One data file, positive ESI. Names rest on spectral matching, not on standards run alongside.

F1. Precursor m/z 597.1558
84.079   2 | 86.095   3 | 97.028   32 = C5H5O2+ | 110.071   3 | 129.064   2 | 129.103   2 | 136.062   100 = C5H6N5+ | 137.066   4 | 166.068   2 | 250.092   7 | 268.103   42 | 269.108   7 | 309.042   5 | 330.061   14 | 331.059   3 | 348.068   6 | 462.104   43 | 463.107   6 | 594.265   2 | 597.156   5 = C20H26N10O10P+ (precursor)
ID: C20H26N10O10P+; most likely C20H25N10O10P as [M+H]+. No structure assigned. Eluted at 63 s.
Structure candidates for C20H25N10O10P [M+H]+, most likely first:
- Nc1ncnc2c1ncn2C1OC(COP(=O)(O)OC2C(CO)OC(n3cnc4c(N)ncnc43)C2O)C(O)C1O (46%)
- Nc1ncnc2c1ncn2C1OC(COP(=O)(O)OC2C(O)C(CO)OC2n2cnc3c(N)ncnc32)C(O)C1O (18%)
- Nc1ncnc2c1ncn2C1OC(COP(=O)(O)OCC2OC(n3cnc4c(N)ncnc43)C(O)C2O)C(O)C1O (3%)
- Nc1ncnc2c1ncn2C1OC(CO)C(OP(=O)(O)OC2C(CO)OC(n3cnc4c(N)ncnc43)C2O)C1O (3%)
- none of these (30%)

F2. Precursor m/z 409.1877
115.054   3 | 118.065   12 = C8H8N+ | 130.066   2 | 132.081   4 = C9H10N+ | 142.064   3 | 143.073   4 | 144.080   9 = C10H10N+ | 146.060   26 = C9H8NO+ | 147.063   2 | 159.093   4 | 170.061   3 | 188.071   100 = C11H10NO2+ | 189.075   12 | 205.098   74 = C11H13N2O2+ | 206.101   8
ID: The ion is C22H25N4O4+. Likely class: Indoles and derivatives. Eluted at 73 s.

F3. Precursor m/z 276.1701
84.081   66 = C5H10N+ | 86.096   38 = C5H12N+ | 91.054   39 = C7H7+ | 95.060   6 = C5H7N2+ | 103.035   6 | 110.072   15 = C5H8N3+ | 111.080   8 = C7H11O+ | 112.076   10 = C6H10NO+ | 113.036   8 = C4H5N2O2+ | 116.065   7 | 119.050   8 = C8H7O+ | 120.080   52 = C8H10N+ | 121.081   7 | 129.102   43 = C6H13N2O+ | 130.063   16 | 130.086   11 = C6H12NO2+ | 132.079   7 | 136.075   16 = C8H10NO+ | 144.048   6 | 159.098   6 | 166.108   6 | 175.088   25 = C10H11N2O+ | 175.120   15 | 176.121   10 | 182.087   6 | 186.126   15 | 199.124   6 = C13H15N2+ loss of C2H7NO2 | 214.133   9 = C13H16N3+ loss of C2H6O2 | 231.148   6 = C14H19N2O+ loss of CH3NO | 235.126   6 | 243.104   6 | 259.145   74 = C15H19N2O2+ loss of NH3 | 260.148   14 | 262.149   6 | 263.164   6 | 276.171   100 = C15H22N3O2+ (precursor)
ID: The ion is C15H22N3O2+. Eluted at 55 s.
Structure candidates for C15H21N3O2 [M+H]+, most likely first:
- 3-(4-aminobutyl)-6-benzylpiperazine-2,5-dione, NCCCCC1NC(=O)C(Cc2ccccc2)NC1=O (41%)
- none of these (59%)

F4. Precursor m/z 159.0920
90.043   1 | 106.067   1 | 106.990   1 | 115.054   6 = C9H7+ loss of CH4N2 | 116.048   2 | 117.058   11 = C8H7N+• | 118.063   2 | 126.972   1 | 130.065   15 = C9H8N+ loss of CH3N | 131.057   1 | 131.073   1 | 132.081   25 = C9H10N+ loss of HCN | 133.058   1 | 133.085   3 | 140.051   1 | 141.095   2 | 141.959   1 | 142.065   14 = C10H8N+ loss of NH3 | 143.048   1 | 143.072   3 | 157.080   1 | 159.092   100 = C10H11N2+ (precursor)
ID: C10H11N2+; most likely C10H10N2 as [M+H]+. No structure assigned. Eluted at 74 s.
Structure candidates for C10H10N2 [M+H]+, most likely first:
- 1,2,3,4-tetrahydropyrrolo[2,3-b]indole, c1ccc2c3c([nH]c2c1)NCC3 (29%)
- 4-(1H-pyridin-4-ylidene)-1H-pyridine, C1=CC(=C2C=CNC=C2)C=CN1 (7%)
- 3-(aziridin-2-yl)-1H-indole, c1ccc2c(C3CN3)c[nH]c2c1 (5%)
- 1,2,3,4-tetrahydropyrrolo[3,4-b]indole, c1ccc2c3c([nH]c2c1)CNC3 (5%)
- 2-(1H-indol-3-yl)ethanimine, N=CCc1c[nH]c2ccccc12 (4%)
- none of these (50%)

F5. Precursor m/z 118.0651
89.039   1 = C7H5+ loss of CH3N | 91.054   12 = C7H7+ loss of HCN | 118.065   100 = C8H8N+ (precursor)
ID: The ion is C8H8N+. Eluted at 75 s.

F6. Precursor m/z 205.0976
84.081   2 | 86.097   3 | 115.054   3 = C9H7+ loss of C2H6N2O2 | 118.065   15 = C8H8N+ loss of C3H5NO2 | 120.081   2 | 130.065   3 = C9H8N+ loss of C2H5NO2 | 132.080   4 = C9H10N+ loss of C2H3NO2 | 142.066   3 = C10H8N+ loss of CH5NO2 | 143.073   5 | 144.080   7 = C10H10N+ loss of CH3NO2 | 146.061   26 = C9H8NO+ loss of C2H5NO | 147.063   3 | 159.092   7 = C10H11N2+ loss of CH2O2 | 170.061   2 = C11H8NO+ loss of H2O + NH3 | 188.071   100 = C11H10NO2+ loss of NH3 | 189.075   11 | 205.098   7 = C11H13N2O2+ (precursor)
ID: [M+H]+, C11H12N2O2, NC(Cc1c[nH]c2ccccc12)C(=O)O, Tryptophan [level 2] Alternative with the same formula: O=C(O)CNCc1c[nH]c2ccccc12. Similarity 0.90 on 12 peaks. Eluted at 70 s.

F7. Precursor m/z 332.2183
76.038   3 | 84.046   6 = C4H6NO+ | 84.081   22 = C5H10N+ | 85.077   4 = C4H9N2+ | 86.096   100 = C5H12N+ | 102.054   3 | 110.072   8 = C5H8N3+ | 114.102   4 | 115.087   3 | 117.064   4 | 120.065   4 = C4H10NO3+ | 125.070   5 | 128.071   7 = C6H10NO2+ | 129.103   7 = C6H13N2O+ | 130.069   4 | 136.073   6 = C3H10N3O3+ | 146.060   8 = C9H8NO+ | 159.090   4 | 185.165   56 = C10H21N2O+ | 186.168   12 | 188.069   10 | 199.181   46 = C11H23N2O+ | 200.185   5 | 201.124   8 = C9H17N2O3+ | 205.101   6 | 209.130   3 | 213.161   41 = C11H21N2O2+ | 214.166   6 | 219.133   13 | 223.061   4 | 227.177   12 | 289.168   4 | 314.209   7 = C15H28N3O4+ loss of H2O | 315.147   5 | 330.215   4 | 332.217   5 = C15H30N3O5+ (precursor)
ID: C15H30N3O5+; most likely C15H29N3O5 as [M+H]+. No structure assigned. Eluted at 78 s.
Structure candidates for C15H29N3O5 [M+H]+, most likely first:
- Ile-Val-Thr, CCC(C)C(N)C(=O)NC(C(=O)NC(C(=O)O)C(C)O)C(C)C (26%)
- Leu-Val-Thr, CC(C)CC(N)C(=O)NC(C(=O)NC(C(=O)O)C(C)O)C(C)C (21%)
- none of these (53%)

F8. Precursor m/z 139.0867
80.047   1 | 84.964   1 | 86.060   1 | 91.054   1 | 93.045   4 = C5H5N2+ loss of C2H6O | 93.071   1 | 96.069   2 | 98.956   1 | 99.080   2 = C6H11O+ loss of CN2 | 107.061   1 = C6H7N2+ loss of CH4O | 108.068   3 | 109.075   21 = C6H9N2+ loss of CH2O | 110.080   1 | 111.046   1 | 116.088   1 | 117.039   1 | 118.943   1 | 120.045   1 | 121.076   34 = C7H9N2+ loss of H2O | 122.060   1 | 122.080   4 | 126.042   1 | 139.087   100 = C7H11N2O+ (precursor)
ID: The ion is C7H11N2O+. Eluted at 63 s.

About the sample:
Sample origin: Eggerthella lenta
Mass spectrometer: maXis
Preparation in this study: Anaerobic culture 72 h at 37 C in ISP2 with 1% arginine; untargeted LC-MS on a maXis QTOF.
Medium: ISP2 with 1% arginine
Time: 72 h
Method: maXis
Strain: DSM2243DSMZ
Setting: anaerobic, 37 C
Project: UCSF E lenta cultures of 30 isolates
